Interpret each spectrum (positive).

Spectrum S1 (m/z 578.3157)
strong (>30%): 101.0595 [C5H9O2+] 115.0750 [C6H11O2+] 301.1636 [C15H25O6+] 315.1791 [C16H27O6+]
medium (5-30%): 111.0437 [C6H7O2+] 129.0542 [C6H9O3+] 149.0230 [C8H5O3+] 183.1008 [C10H15O3+] 187.0958 [C9H15O4+] 193.0485 [C10H9O4+] 201.1113 [C10H17O4+] 241.1427 [C13H21O4+] 255.1582 [C14H23O4+]
weak (<5%): 95.0854 140.1430 501.2671
Result: C27H48NO12+; most likely C27H44O12 as [M+NH4]+. No structure assigned. Likely class: Carboxylic acids and derivatives. (p = 0.95). It comes off at 557 s.

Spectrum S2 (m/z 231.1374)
strong (>30%): 231.1373 [precursor]
medium (5-30%): 135.0800 [C9H11O+] 161.0956 [C11H13O+] 175.1113 [C12H15O+] 189.1269 [C13H17O+] 203.1425 [C14H19O+]
weak (<5%): 107.0488 [C7H7O+] 109.0283 [C6H5O2+] 109.0646 [C7H9O+] 109.1010 [C8H13+] 133.0644 [C9H9O+] 147.0800 [C10H11O+] 149.0592 [C9H9O2+] 149.0957 [C10H13O+] 159.0800 [C11H11O+] 161.0594 [C10H9O2+] 161.1319 [C12H17+] 173.0959 [C12H13O+] 175.0155 175.0752 [C11H11O2+] 175.1472 [C13H19+] 185.1324 187.1113 [C13H15O+] 189.0903 [C12H13O2+] 199.1224 203.0705 203.1062 [C13H15O2+] 213.1263 [C15H17O+]
Result: The ion is C15H19O2+. (p = 1.00). It comes off at 588 s.

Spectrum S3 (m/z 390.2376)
strong (>30%): 306.1806 [C16H24N3O3+] 390.2390 [precursor]
medium (5-30%): 288.1700 [C16H22N3O2+] 289.1541 [C16H21N2O3+] 372.2276 [C21H30N3O3+]
weak (<5%): 292.2015 [C16H26N3O2+] 305.1730 [C18H25O4+] 320.1962 [C17H26N3O3+] 334.1389
Result: C21H32N3O4+; most likely C21H31N3O4 as [M+H]+. No structure assigned. (p = 0.93). It comes off at 612 s.

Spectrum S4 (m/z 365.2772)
strong (>30%): 126.0521 [C4H9NNaO2+] 262.2132 [C15H29NNaO+] 307.2708 [C17H36N2NaO+] 365.2768 [precursor]
medium (5-30%): 240.2313 [C15H30NO+]
weak (<5%): 140.1428 [C9H18N+] 149.0591 153.1380 [C9H17N2+] 347.1516
Result: [M+Na]+ of C19H38N2O3: Lauramidopropyl betaine, CCCCCCCCCCCC(=O)NCCC[N+](C)(C)CC(=O)[O-], or an isomer much like it. Likely class: Carboxylic acids and derivatives. (p = 0.93). It comes off at 568 s.
Chance of each structure for C19H38N2O3 [M+Na]+: Lauramidopropyl betaine, CCCCCCCCCCCC(=O)NCCC[N+](C)(C)CC(=O)[O-], p=0.93 | other, p=0.07

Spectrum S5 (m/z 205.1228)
strong (>30%): 205.1219 [precursor]
medium (5-30%): 135.0802 [C9H11O+] 177.0908 [C11H13O2+] 177.1271 [C12H17O+]
weak (<5%): 107.0490 [C7H7O+] 107.0853 109.1010 [C8H13+] 121.1010 [C9H13+] 135.1167 [C10H15+] 149.0594 [C9H9O2+] 149.0958 [C10H13O+] 149.1323 [C11H17+] 159.0802 [C11H11O+] 163.1114 [C11H15O+] 163.1478 176.0830 177.0551 187.0750 187.1114 [C13H15O+]
Result: The ion is C13H17O2+. (p = 0.99). It comes off at 563 s.
Chance of each structure for C13H16O2 [M+H]+: 4-ethoxy-5,6,7,8-tetrahydronaphthalene-1-carbaldehyde, CCOc1ccc(C=O)c2c1CCCC2, p=0.09 | 6,8-diethyl-3,4-dihydrochromen-2-one, CCc1cc(CC)c2c(c1)CCC(=O)O2, p=0.04 | other, p=0.87

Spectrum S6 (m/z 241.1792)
strong (>30%): 241.1782 [precursor]
medium (5-30%): 93.0697 [C7H9+] 95.0854 [C7H11+] 97.0283 [C5H5O2+] 107.0853 [C8H11+] 109.1009 [C8H13+] 111.0438 [C6H7O2+] 111.0802 [C7H11O+] 121.1009 [C9H13+] 123.1166 [C9H15+] 125.0957 [C8H13O+] 135.1164 [C10H15+] 137.1320 [C10H17+] 139.0750 [C8H11O2+] 151.1477 [C11H19+] 153.0906 [C9H13O2+] 163.1477 [C12H19+] 167.1061 [C10H15O2+] 177.1633 [C13H21+] 181.1588 [C12H21O+] 195.1736 [C13H23O+] 213.1267 223.1686 [C14H23O2+]
weak (<5%): 97.1011 [C7H13+] 123.0802 [C8H11O+] 139.1115 [C9H15O+] 179.1424 [C12H19O+] 205.1580 [C14H21O+]
Result: The ion is C14H25O3+. (p = 1.00). It comes off at 542 s.

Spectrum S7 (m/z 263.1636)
strong (>30%): 189.1268 [C13H17O+] 217.1216 [C14H17O2+] 263.1633 [precursor]
medium (5-30%): 135.0800 [C9H11O+] 141.0905 [C8H13O2+] 163.1112 [C11H15O+] 175.1113 [C12H15O+] 179.0697 [C10H11O3+] 207.1009 [C12H15O3+] 207.1374 [C13H19O2+] 235.1320 [C14H19O3+]
weak (<5%): 149.0593 [C9H9O2+] 161.0956
Result: The ion is C16H23O3+. (p = 1.00). It comes off at 589 s.

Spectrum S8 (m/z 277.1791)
strong (>30%): 193.0489 221.1165 [C13H17O3+] 277.1770 [precursor]
medium (5-30%): 109.1009 [C8H13+] 127.1113 [C8H15O+] 135.0800 [C9H11O+] 149.0592 [C9H9O2+] 149.0957 [C10H13O+] 155.1061 [C9H15O2+] 165.0904 [C10H13O2+] 191.1061 [C12H15O2+] 193.1214 [C12H17O2+] 203.1422 [C14H19O+] 219.1372 [C14H19O2+] 231.1011 259.1318 259.1656 259.1906
weak (<5%): 95.0853 [C7H11+] 123.0800 [C8H11O+] 125.0230 [C6H5O3+] 137.0956 [C9H13O+] 163.1109 [C11H15O+] 165.0541 [C9H9O3+] 175.1111 [C12H15O+] 231.1369 [C15H19O2+] 235.1687 [C15H23O2+] 249.1845 [C16H25O2+]
Result: The ion is C17H25O3+. (p = 0.99). It comes off at 586 s.

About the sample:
Species: Homo sapiens
Instrument: LTQ Orbitrap Velos
Time: 24 h
Method: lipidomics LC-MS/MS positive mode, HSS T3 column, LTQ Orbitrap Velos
Treatment: icMERS-CoV infection
Material: primary human airway epithelial cells
Dataset: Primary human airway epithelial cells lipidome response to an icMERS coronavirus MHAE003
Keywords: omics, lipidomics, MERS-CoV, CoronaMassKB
